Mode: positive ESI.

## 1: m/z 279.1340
70.066 / 19 [C4H8N+ pyrrolinium (proline/pyrrolidine immonium)]
84.045 / 1
84.081 / 4 [C5H10N+]
86.097 / 2 [C5H12N+]
87.032 / 2
91.055 / 7 [C7H7+ benzyl/tropylium]
114.055 / 4 [C5H8NO2+ (*N1CCCC1C(=O)O)]
116.071 / 97 [C5H10NO2+ (*N1CCCC1C(=O)O)]
117.074 / 2
119.049 / 6 [C8H7O+]
120.081 / 8 [C8H10N+ phenylalanine immonium]
121.065 / 2 [C8H9O+]
130.065 / 2 [C9H8N+]
131.058 / 5
132.081 / 4 [C9H10N+]
136.076 / 100 [C8H10NO+ tyrosine immonium]
137.079 / 4
144.081 / 2 [C10H10N+]
147.044 / 4 [C9H7O2+]
150.059 / 1
156.081 / 3 [C11H10N+]
198.091 / 2 [C13H12NO+ loss of CH7NO3]
215.139 / 1
216.102 / 2 [C13H14NO2+ loss of CH5NO2]
234.112 / 15 [C13H16NO3+ loss of CH3NO]
252.123 / 1 [C13H18NO4+ loss of HCN]
262.107 / 10 [C14H16NO4+ loss of NH3]
279.134 / 16 [C14H19N2O4+ (precursor)]
Putatively tyrosyl-proline (C14H18N2O4, [M+H]+): NC(Cc1ccc(O)cc1)C(=O)N1CCCC1C(=O)O. RT = 0.6 min

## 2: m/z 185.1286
55.055 / 2
56.050 / 2
61.011 / 3
69.071 / 3
70.066 / 7 [C4H8N+]
72.081 / 15 [C4H10N+]
75.056 / 2
82.066 / 1
84.045 / 4 [C4H6NO+]
84.081 / 8 [C5H10N+]
86.097 / 100 [C5H12N+ loss of C4H5NO2]
87.100 / 2
89.042 / 21
90.046 / 2
96.045 / 2
98.061 / 1
100.040 / 2
124.076 / 4
126.056 / 2
128.071 / 2
129.102 / 2
138.055 / 2
138.092 / 2
140.071 / 3
144.066 / 2
152.034 / 2
157.134 / 9 [C8H17N2O+ loss of CO]
168.102 / 2
Composition C9H17N2O2+; not identified further. Estimated probability 1.00. RT = 0.6 min

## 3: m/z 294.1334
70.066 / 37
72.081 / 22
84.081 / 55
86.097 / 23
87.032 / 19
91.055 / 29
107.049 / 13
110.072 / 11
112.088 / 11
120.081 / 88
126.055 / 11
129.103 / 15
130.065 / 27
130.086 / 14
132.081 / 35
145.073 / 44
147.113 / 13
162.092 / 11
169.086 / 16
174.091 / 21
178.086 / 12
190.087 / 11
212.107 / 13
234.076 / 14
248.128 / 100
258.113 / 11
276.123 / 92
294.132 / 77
No confident match or formula. RT = 0.7 min

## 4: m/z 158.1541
55.935 / 3
60.045 / 2 [C2H6NO+ loss of C7H14]
69.071 / 1
70.066 / 13 [C4H8N+ loss of C5H12O]
71.050 / 1
71.086 / 7 [C5H11+ loss of C4H9NO]
72.081 / 4 [C4H10N+ loss of C5H10O]
82.066 / 1
84.081 / 39 [C5H10N+ loss of C4H10O]
85.085 / 1
86.097 / 2 [C5H12N+ loss of C4H8O]
87.056 / 1
88.076 / 17 [C4H10NO+ loss of C5H10]
97.008 / 4
98.097 / 2 [C6H12N+ loss of C3H8O]
102.092 / 7 [C5H12NO+ loss of C4H8]
106.992 / 5
112.076 / 3
114.092 / 1
125.003 / 12
125.961 / 1
128.951 / 3
135.945 / 1
140.143 / 37 [C9H18N+ loss of H2O]
141.147 / 2
146.961 / 3
153.956 / 1
158.154 / 100 [C9H20NO+ (precursor)]
Ion C9H20NO+, likely [M+H]+ of C9H19NO; structure open. Estimated probability 0.97. RT = 0.8 min

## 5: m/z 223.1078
70.066 / 2
83.049 / 1
84.081 / 6
94.065 / 1
101.060 / 2
103.055 / 1 [C8H7+]
120.081 / 100 [C8H10N+ phenylalanine immonium]
121.085 / 4
123.092 / 2
124.076 / 2
131.050 / 2 [C9H7O+ loss of C2H8N2O2]
146.063 / 2
149.060 / 2 [C9H9O2+ (*C(Cc1ccccc1)C(=O)O)]
162.128 / 1
166.086 / 53 [C9H12NO2+ (*NC(Cc1ccccc1)C(=O)O)]
167.090 / 3
176.107 / 2
177.102 / 15 [C10H13N2O+ loss of CH2O2]
206.082 / 1
207.150 / 3
223.109 / 4 [C11H15N2O3+ (precursor)]
Neutral formula C11H14N2O3 ([M+H]+); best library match Glycyl-L-phenylalanine, SMILES NCC(=O)NC(Cc1ccccc1)C(=O)O. RT = 0.8 min

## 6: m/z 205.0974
84.045 / 2
84.081 / 6
86.097 / 3
118.065 / 8 [C8H8N+ loss of C3H5NO2]
120.081 / 24
121.084 / 2
126.055 / 2
129.102 / 2
130.065 / 2 [C9H8N+ loss of C2H5NO2]
130.086 / 3
132.081 / 6 [C9H10N+ loss of C2H3NO2]
144.081 / 15 [C10H10N+ loss of CH3NO2]
146.060 / 85 [C9H8NO+ loss of C2H5NO]
147.063 / 3
147.113 / 2
159.092 / 9 [C10H11N2+ loss of CH2O2]
160.076 / 1 [C10H10NO+ loss of CH3NO]
170.060 / 5 [C11H8NO+ loss of H2O + NH3]
177.102 / 2
188.071 / 100 [C11H10NO2+ loss of NH3]
189.074 / 5
205.098 / 3 [C11H13N2O2+ (precursor)]
Putatively Tryptophan (C11H12N2O2, [M+H]+): NC(Cc1c[nH]c2ccccc12)C(=O)O The isomer O=C(O)CNCc1c[nH]c2ccccc12 fits about as well. RT = 0.8 min

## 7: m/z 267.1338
55.055 / 5
56.050 / 12 [C3H6N+]
58.066 / 5 [C3H8N+]
70.066 / 9 [C4H8N+]
72.082 / 42 [C4H10N+]
73.085 / 3
74.061 / 100 [C3H8NO+]
75.064 / 6
84.045 / 5 [C4H6NO+]
84.081 / 14 [C5H10N+]
86.097 / 7 [C5H12N+]
101.060 / 5
110.072 / 7
120.081 / 37 [C8H10N+]
121.085 / 4
137.060 / 39 [C8H9O2+]
138.063 / 4
156.077 / 4
166.086 / 51 [C9H12NO2+]
167.090 / 11
176.107 / 4
179.070 / 11 [C10H11O3+ loss of C3H8N2O]
209.130 / 4
221.129 / 4 [C12H17N2O2+ loss of CH2O2]
249.124 / 4 [C13H17N2O3+ loss of H2O]
250.144 / 39
251.149 / 15
267.134 / 24 [C13H19N2O4+ (precursor)]
C13H18N2O4, [M+H]+: H-Thr-Phe-OH or an isomer (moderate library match). C(=O)(NC(Cc1ccccc1)C(=O)O)C(N)C(C)O. RT = 0.9 min

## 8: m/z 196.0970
70.066 / 4 [C4H8N+]
72.082 / 2 [C4H10N+]
83.050 / 3 [C5H7O+]
84.045 / 3 [C4H6NO+]
84.081 / 17 [C5H10N+]
86.097 / 4
114.055 / 3 [C5H8NO2+ loss of C5H6O]
130.086 / 4 [C6H12NO2+ loss of C4H2O]
134.097 / 37 [C9H12N+ loss of CH2O3]
135.045 / 2 [C8H7O2+ loss of C2H7NO]
136.039 / 4 [C7H6NO2+ loss of C3H8O]
136.076 / 8 [C8H10NO+ loss of C2H4O2]
137.060 / 3 [C8H9O2+ loss of C2H5NO]
147.044 / 3 [C9H7O2+ loss of CH7NO]
148.137 / 2
150.091 / 8 [C9H12NO+ loss of CH2O2]
152.071 / 9 [C8H10NO2+ loss of C2H4O]
168.102 / 6 [C9H14NO2+ loss of CO]
178.050 / 4
178.086 / 22 [C10H12NO2+ loss of H2O]
196.097 / 100 [C10H14NO3+ (precursor)]
Ion C10H14NO3+, likely [M+H]+ of C10H13NO3; structure open. Estimated probability 0.88. RT = 1.1 min.
Structure candidates for C10H13NO3 [M+H]+, most likely first: N-Acetyldopamine, CC(=O)NCCc1ccc(O)c(O)c1, p=0.24; N-Methyltyrosine, CNC(Cc1ccc(O)cc1)C(=O)O, p=0.05; 8a-hydroxy-4,7-dimethyl-2,3-dihydro-1,4-benzoxazin-6-one, CC1=CC2(O)OCCN(C)C2=CC1=O, p=0.03; none of these, p=0.68

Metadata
Species: Rattus norvegicus
Acquired on: Q Exactive
Extract: methanol-water methanol-water (1:1)
Method: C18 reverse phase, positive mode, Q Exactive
Material: feces
Latitude and longitude as deposited: 42.06 N, 87.67 W
Time: time point 1
Strain: Sprague Dawley
Treatment: prebiotic diet (GOS and polydextrose)
Project: ONR Primary - Stool and Plasma
Accession: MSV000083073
